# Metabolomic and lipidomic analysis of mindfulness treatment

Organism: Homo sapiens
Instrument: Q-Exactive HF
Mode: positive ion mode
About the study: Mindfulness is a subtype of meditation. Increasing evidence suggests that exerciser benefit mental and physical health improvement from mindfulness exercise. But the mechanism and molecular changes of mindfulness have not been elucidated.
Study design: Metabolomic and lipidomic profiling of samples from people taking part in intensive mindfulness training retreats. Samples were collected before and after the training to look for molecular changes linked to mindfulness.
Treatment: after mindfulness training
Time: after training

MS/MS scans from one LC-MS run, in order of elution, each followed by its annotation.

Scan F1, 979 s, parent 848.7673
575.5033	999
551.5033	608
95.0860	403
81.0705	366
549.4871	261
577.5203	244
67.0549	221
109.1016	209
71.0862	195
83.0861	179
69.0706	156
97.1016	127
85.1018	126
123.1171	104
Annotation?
Level 3: TG 50:2 | C53H98O6 | [M+NH4]+. Sum composition; the individual chains are not resolved.
Peak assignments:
- m/z 67.0549 C5H7+
- m/z 69.0706 C5H9+
- m/z 71.0862 C5H11+
- m/z 81.0705 C6H9+
- m/z 83.0861 C6H11+
- m/z 85.1018 C6H13+
- m/z 95.0860 C7H11+
- m/z 97.1016 C7H13+
- m/z 109.1016 C8H13+
- m/z 123.1171 C9H15+
- m/z 549.4871 C35H65O4+
- m/z 551.5033 C35H67O4+
- m/z 575.5033 C37H67O4+
- m/z 577.5203 C37H69O4+

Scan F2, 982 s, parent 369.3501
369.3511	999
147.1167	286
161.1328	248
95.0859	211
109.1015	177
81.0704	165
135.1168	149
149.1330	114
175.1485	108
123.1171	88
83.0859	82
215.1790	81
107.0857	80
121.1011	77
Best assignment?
The ion is C27H45+. Class: Steroids and steroid derivatives. May be an in-source fragment.
Peak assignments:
- m/z 81.0704 C6H9+
- m/z 83.0859 C6H11+
- m/z 95.0859 C7H11+
- m/z 107.0857 C8H11+
- m/z 109.1015 C8H13+
- m/z 121.1011 C9H13+
- m/z 123.1171 C9H15+
- m/z 135.1168 C10H15+
- m/z 147.1167 C11H15+
- m/z 149.1330 C11H17+
- m/z 161.1328 C12H17+
- m/z 175.1485 C13H19+ (C14H26 lost)
- m/z 369.3511 C27H45+ precursor

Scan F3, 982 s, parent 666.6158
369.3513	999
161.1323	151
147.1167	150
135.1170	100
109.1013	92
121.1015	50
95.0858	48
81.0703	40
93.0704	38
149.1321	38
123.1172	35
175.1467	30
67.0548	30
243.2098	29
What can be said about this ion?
Fragments are those of a cholesteryl ester. Mass fits CE 18:2, C45H76O2, as [M+NH4]+. Double-bond position and branching are not determined.
Peak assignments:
- m/z 81.0703 C6H9+
- m/z 95.0858 C7H11+
- m/z 109.1013 C8H13+
- m/z 121.1015 C9H13+
- m/z 135.1170 C10H15+
- m/z 147.1167 C11H15+
- m/z 161.1323 C12H17+
- m/z 369.3513 C27H45+

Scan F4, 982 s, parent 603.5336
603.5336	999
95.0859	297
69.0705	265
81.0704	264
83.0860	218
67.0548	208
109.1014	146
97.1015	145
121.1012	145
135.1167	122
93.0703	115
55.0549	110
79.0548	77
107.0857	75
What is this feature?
C39H71O4+; most likely C39H72O5 as [M+H-H2O]+. No structure assigned. Class: Glycerolipids.
Peak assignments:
- m/z 55.0549 C4H7+
- m/z 67.0548 C5H7+
- m/z 69.0705 C5H9+
- m/z 79.0548 C6H7+
- m/z 81.0704 C6H9+
- m/z 83.0860 C6H11+
- m/z 93.0703 C7H9+
- m/z 95.0859 C7H11+
- m/z 97.1015 C7H13+
- m/z 107.0857 C8H11+
- m/z 109.1014 C8H13+
- m/z 121.1012 C9H13+
- m/z 135.1167 C10H15+
- m/z 603.5336 C39H71O4+ precursor

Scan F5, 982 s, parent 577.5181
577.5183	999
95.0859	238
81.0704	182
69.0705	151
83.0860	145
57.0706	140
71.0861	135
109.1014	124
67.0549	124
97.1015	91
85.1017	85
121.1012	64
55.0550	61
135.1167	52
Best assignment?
The ion is C37H69O4+. May be an in-source fragment of F1.
Peak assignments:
- m/z 55.0550 C4H7+
- m/z 57.0706 C4H9+
- m/z 67.0549 C5H7+
- m/z 69.0705 C5H9+
- m/z 71.0861 C5H11+
- m/z 81.0704 C6H9+
- m/z 83.0860 C6H11+
- m/z 85.1017 C6H13+
- m/z 95.0859 C7H11+
- m/z 97.1015 C7H13+
- m/z 109.1014 C8H13+
- m/z 121.1012 C9H13+
- m/z 135.1167 C10H15+
- m/z 577.5183 C37H69O4+ precursor

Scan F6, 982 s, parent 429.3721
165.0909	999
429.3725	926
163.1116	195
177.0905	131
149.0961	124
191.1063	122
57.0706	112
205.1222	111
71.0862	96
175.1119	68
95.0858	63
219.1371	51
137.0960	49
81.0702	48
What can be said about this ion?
The ion is C29H49O2+. Class: Prenol lipids.
Peak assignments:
- m/z 57.0706 C4H9+
- m/z 71.0862 C5H11+
- m/z 81.0702 C6H9+
- m/z 95.0858 C7H11+
- m/z 137.0960 C9H13O+
- m/z 149.0961 C10H13O+
- m/z 163.1116 C11H15O+
- m/z 165.0909 C10H13O2+
- m/z 175.1119 C12H15O+
- m/z 191.1063 C12H15O2+
- m/z 205.1222 C13H17O2+
- m/z 429.3725 C29H49O2+ precursor
Chance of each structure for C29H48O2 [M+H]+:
- 0.26 Cc1c(C)c2c(c(C)c1O)CCC(C)(C=CCC(C)CCCC(C)CCCC(C)C)O2
- 0.74 other

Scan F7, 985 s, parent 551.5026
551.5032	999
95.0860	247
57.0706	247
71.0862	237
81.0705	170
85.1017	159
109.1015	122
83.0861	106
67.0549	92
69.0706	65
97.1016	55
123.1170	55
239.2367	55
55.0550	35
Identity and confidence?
The ion is C35H67O4+. Class: Glycerolipids.
Peak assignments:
- m/z 55.0550 C4H7+
- m/z 57.0706 C4H9+
- m/z 67.0549 C5H7+
- m/z 69.0706 C5H9+
- m/z 71.0862 C5H11+
- m/z 81.0705 C6H9+
- m/z 83.0861 C6H11+
- m/z 85.1017 C6H13+
- m/z 95.0860 C7H11+
- m/z 97.1016 C7H13+
- m/z 109.1015 C8H13+
- m/z 123.1170 C9H15+
- m/z 239.2367 C16H31O+
- m/z 551.5032 C35H67O4+ precursor

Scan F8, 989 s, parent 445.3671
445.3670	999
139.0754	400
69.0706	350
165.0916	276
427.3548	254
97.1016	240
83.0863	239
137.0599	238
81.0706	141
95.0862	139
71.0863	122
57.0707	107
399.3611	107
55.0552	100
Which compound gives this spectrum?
The ion is C29H49O3+.
Peak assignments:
- m/z 55.0552 C4H7+
- m/z 57.0707 C4H9+
- m/z 69.0706 C5H9+
- m/z 71.0863 C5H11+
- m/z 81.0706 C6H9+
- m/z 83.0863 C6H11+
- m/z 95.0862 C7H11+
- m/z 97.1016 C7H13+
- m/z 137.0599 C8H9O2+
- m/z 139.0754 C8H11O2+
- m/z 165.0916 C10H13O2+
- m/z 445.3670 C29H49O3+ precursor

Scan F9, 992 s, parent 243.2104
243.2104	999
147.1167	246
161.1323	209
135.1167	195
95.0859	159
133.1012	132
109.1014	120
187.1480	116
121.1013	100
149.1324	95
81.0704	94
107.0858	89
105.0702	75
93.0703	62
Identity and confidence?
The ion is C18H27+.
Peak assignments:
- m/z 81.0704 C6H9+ (C12H18 lost)
- m/z 93.0703 C7H9+ (C11H18 lost)
- m/z 95.0859 C7H11+ (C11H16 lost)
- m/z 105.0702 C8H9+ (C10H18 lost)
- m/z 107.0858 C8H11+ (C10H16 lost)
- m/z 109.1014 C8H13+ (C10H14 lost)
- m/z 121.1013 C9H13+ (C9H14 lost)
- m/z 133.1012 C10H13+ (C8H14 lost)
- m/z 135.1167 C10H15+ (C8H12 lost)
- m/z 147.1167 C11H15+ (C7H12 lost)
- m/z 149.1324 C11H17+ (C7H10 lost)
- m/z 161.1323 C12H17+ (C6H10 lost)
- m/z 187.1480 C14H19+ (C4H8 lost)
- m/z 243.2104 C18H27+ precursor

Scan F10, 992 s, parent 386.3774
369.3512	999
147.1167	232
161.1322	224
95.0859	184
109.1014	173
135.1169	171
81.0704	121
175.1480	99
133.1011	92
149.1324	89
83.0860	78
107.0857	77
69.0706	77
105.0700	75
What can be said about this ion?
The ion is C27H48N+.
Peak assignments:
- m/z 69.0706 C5H9+
- m/z 81.0704 C6H9+
- m/z 83.0860 C6H11+
- m/z 95.0859 C7H11+
- m/z 105.0700 C8H9+
- m/z 107.0857 C8H11+
- m/z 109.1014 C8H13+
- m/z 133.1011 C10H13+
- m/z 135.1169 C10H15+
- m/z 147.1167 C11H15+
- m/z 149.1324 C11H17+
- m/z 161.1322 C12H17+
- m/z 175.1480 C13H19+
- m/z 369.3512 C27H45+ (NH3 lost)

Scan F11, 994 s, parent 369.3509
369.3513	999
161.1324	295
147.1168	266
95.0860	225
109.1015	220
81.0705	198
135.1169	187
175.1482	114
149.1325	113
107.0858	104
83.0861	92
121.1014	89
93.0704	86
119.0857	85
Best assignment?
The ion is C27H45+. Class: Steroids and steroid derivatives. May be an in-source fragment.
Peak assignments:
- m/z 81.0705 C6H9+
- m/z 83.0861 C6H11+
- m/z 93.0704 C7H9+
- m/z 95.0860 C7H11+
- m/z 107.0858 C8H11+
- m/z 109.1015 C8H13+
- m/z 119.0857 C9H11+
- m/z 121.1014 C9H13+
- m/z 135.1169 C10H15+
- m/z 147.1168 C11H15+
- m/z 149.1325 C11H17+
- m/z 161.1324 C12H17+
- m/z 175.1482 C13H19+ (C14H26 lost)
- m/z 369.3513 C27H45+ precursor

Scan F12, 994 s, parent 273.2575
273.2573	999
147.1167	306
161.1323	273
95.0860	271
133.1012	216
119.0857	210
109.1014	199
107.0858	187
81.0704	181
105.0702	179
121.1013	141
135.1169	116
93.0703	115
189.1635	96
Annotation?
The ion is C20H33+.
Peak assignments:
- m/z 81.0704 C6H9+ (C14H24 lost)
- m/z 93.0703 C7H9+ (C13H24 lost)
- m/z 95.0860 C7H11+ (C13H22 lost)
- m/z 105.0702 C8H9+ (C12H24 lost)
- m/z 107.0858 C8H11+ (C12H22 lost)
- m/z 109.1014 C8H13+ (C12H20 lost)
- m/z 119.0857 C9H11+ (C11H22 lost)
- m/z 121.1013 C9H13+ (C11H20 lost)
- m/z 133.1012 C10H13+ (C10H20 lost)
- m/z 135.1169 C10H15+ (C10H18 lost)
- m/z 147.1167 C11H15+ (C9H18 lost)
- m/z 161.1323 C12H17+ (C8H16 lost)
- m/z 189.1635 C14H21+ (C6H12 lost)
- m/z 273.2573 C20H33+ precursor

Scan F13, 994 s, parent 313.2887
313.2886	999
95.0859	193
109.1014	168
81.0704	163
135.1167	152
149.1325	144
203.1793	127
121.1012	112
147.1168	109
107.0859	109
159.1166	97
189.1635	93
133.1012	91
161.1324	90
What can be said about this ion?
The ion is C23H37+.
Peak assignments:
- m/z 81.0704 C6H9+
- m/z 95.0859 C7H11+
- m/z 107.0859 C8H11+
- m/z 109.1014 C8H13+
- m/z 121.1012 C9H13+ (C14H24 lost)
- m/z 133.1012 C10H13+ (C13H24 lost)
- m/z 135.1167 C10H15+ (C13H22 lost)
- m/z 147.1168 C11H15+ (C12H22 lost)
- m/z 149.1325 C11H17+ (C12H20 lost)
- m/z 159.1166 C12H15+ (C11H22 lost)
- m/z 161.1324 C12H17+ (C11H20 lost)
- m/z 189.1635 C14H21+ (C9H16 lost)
- m/z 203.1793 C15H23+ (C8H14 lost)
- m/z 313.2886 C23H37+ precursor

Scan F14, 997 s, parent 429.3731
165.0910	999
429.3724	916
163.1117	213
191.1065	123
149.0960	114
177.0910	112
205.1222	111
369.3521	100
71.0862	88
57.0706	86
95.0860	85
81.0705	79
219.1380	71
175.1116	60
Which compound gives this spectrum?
The ion is C29H49O2+.
Peak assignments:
- m/z 57.0706 C4H9+
- m/z 71.0862 C5H11+
- m/z 81.0705 C6H9+
- m/z 95.0860 C7H11+
- m/z 149.0960 C10H13O+
- m/z 163.1117 C11H15O+
- m/z 165.0910 C10H13O2+
- m/z 175.1116 C12H15O+
- m/z 177.0910 C11H13O2+
- m/z 191.1065 C12H15O2+
- m/z 205.1222 C13H17O2+
- m/z 219.1380 C14H19O2+
- m/z 369.3521 C27H45+ (C2H4O2 lost)
- m/z 429.3724 C29H49O2+ precursor

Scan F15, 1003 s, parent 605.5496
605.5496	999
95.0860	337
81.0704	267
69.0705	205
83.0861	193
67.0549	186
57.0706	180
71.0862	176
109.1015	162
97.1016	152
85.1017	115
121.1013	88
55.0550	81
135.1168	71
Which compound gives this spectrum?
C39H73O4+; most likely C39H74O5 as [M+H-H2O]+. No structure assigned. Class: Glycerolipids.
Peak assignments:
- m/z 55.0550 C4H7+
- m/z 57.0706 C4H9+
- m/z 67.0549 C5H7+
- m/z 69.0705 C5H9+
- m/z 71.0862 C5H11+
- m/z 81.0704 C6H9+
- m/z 83.0861 C6H11+
- m/z 85.1017 C6H13+
- m/z 95.0860 C7H11+
- m/z 97.1016 C7H13+
- m/z 109.1015 C8H13+
- m/z 121.1013 C9H13+
- m/z 135.1168 C10H15+
- m/z 605.5496 C39H73O4+ precursor

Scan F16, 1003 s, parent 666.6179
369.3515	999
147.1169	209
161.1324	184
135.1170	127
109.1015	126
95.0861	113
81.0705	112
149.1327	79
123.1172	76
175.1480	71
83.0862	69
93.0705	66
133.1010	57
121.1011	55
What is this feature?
Lipid: CE 18:2 (C45H76O2, [M+NH4]+). Double-bond position and branching are not determined.
Peak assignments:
- m/z 81.0705 C6H9+
- m/z 83.0862 C6H11+
- m/z 93.0705 C7H9+
- m/z 95.0861 C7H11+
- m/z 109.1015 C8H13+
- m/z 121.1011 C9H13+
- m/z 123.1172 C9H15+
- m/z 133.1010 C10H13+
- m/z 135.1170 C10H15+
- m/z 147.1169 C11H15+
- m/z 149.1327 C11H17+
- m/z 161.1324 C12H17+
- m/z 175.1480 C13H19+
- m/z 369.3515 C27H45+

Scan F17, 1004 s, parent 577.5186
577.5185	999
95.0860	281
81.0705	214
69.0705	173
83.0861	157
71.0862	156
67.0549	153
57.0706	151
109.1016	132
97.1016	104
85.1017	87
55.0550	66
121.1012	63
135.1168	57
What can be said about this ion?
The ion is C37H69O4+. Class: Glycerolipids.
Peak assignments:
- m/z 55.0550 C4H7+
- m/z 57.0706 C4H9+
- m/z 67.0549 C5H7+
- m/z 69.0705 C5H9+
- m/z 71.0862 C5H11+
- m/z 81.0705 C6H9+
- m/z 83.0861 C6H11+
- m/z 85.1017 C6H13+
- m/z 95.0860 C7H11+
- m/z 97.1016 C7H13+
- m/z 109.1016 C8H13+
- m/z 121.1012 C9H13+
- m/z 135.1168 C10H15+
- m/z 577.5185 C37H69O4+ precursor

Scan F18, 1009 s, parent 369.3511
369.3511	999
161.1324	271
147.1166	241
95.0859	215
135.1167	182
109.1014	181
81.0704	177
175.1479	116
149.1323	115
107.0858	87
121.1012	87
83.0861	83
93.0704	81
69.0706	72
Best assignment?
The ion is C27H45+. Class: Steroids and steroid derivatives. May be an in-source fragment.
Peak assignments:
- m/z 69.0706 C5H9+
- m/z 81.0704 C6H9+
- m/z 83.0861 C6H11+
- m/z 93.0704 C7H9+
- m/z 95.0859 C7H11+
- m/z 107.0858 C8H11+
- m/z 109.1014 C8H13+
- m/z 121.1012 C9H13+
- m/z 135.1167 C10H15+
- m/z 147.1166 C11H15+
- m/z 149.1323 C11H17+
- m/z 161.1324 C12H17+
- m/z 175.1479 C13H19+ (C14H26 lost)
- m/z 369.3511 C27H45+ precursor

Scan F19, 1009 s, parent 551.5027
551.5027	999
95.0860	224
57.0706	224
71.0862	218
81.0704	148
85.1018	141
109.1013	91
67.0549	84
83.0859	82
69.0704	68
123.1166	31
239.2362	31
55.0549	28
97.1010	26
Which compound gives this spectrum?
The ion is C35H67O4+. Class: Glycerolipids.
Peak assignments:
- m/z 55.0549 C4H7+
- m/z 57.0706 C4H9+
- m/z 67.0549 C5H7+
- m/z 69.0704 C5H9+
- m/z 71.0862 C5H11+
- m/z 81.0704 C6H9+
- m/z 83.0859 C6H11+
- m/z 85.1018 C6H13+
- m/z 95.0860 C7H11+
- m/z 97.1010 C7H13+
- m/z 109.1013 C8H13+
- m/z 123.1166 C9H15+
- m/z 551.5027 C35H67O4+ precursor

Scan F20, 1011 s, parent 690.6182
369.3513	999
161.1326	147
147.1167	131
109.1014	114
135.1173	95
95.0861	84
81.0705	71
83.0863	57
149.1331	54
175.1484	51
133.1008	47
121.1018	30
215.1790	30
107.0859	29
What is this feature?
CE 20:4, C47H76O2, [M+NH4]+; cholesteryl ester by its class-specific fragments. Double-bond position and branching are not determined.
Peak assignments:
- m/z 81.0705 C6H9+
- m/z 83.0863 C6H11+
- m/z 95.0861 C7H11+
- m/z 109.1014 C8H13+
- m/z 133.1008 C10H13+
- m/z 135.1173 C10H15+
- m/z 147.1167 C11H15+
- m/z 149.1331 C11H17+
- m/z 161.1326 C12H17+
- m/z 175.1484 C13H19+
- m/z 369.3513 C27H45+
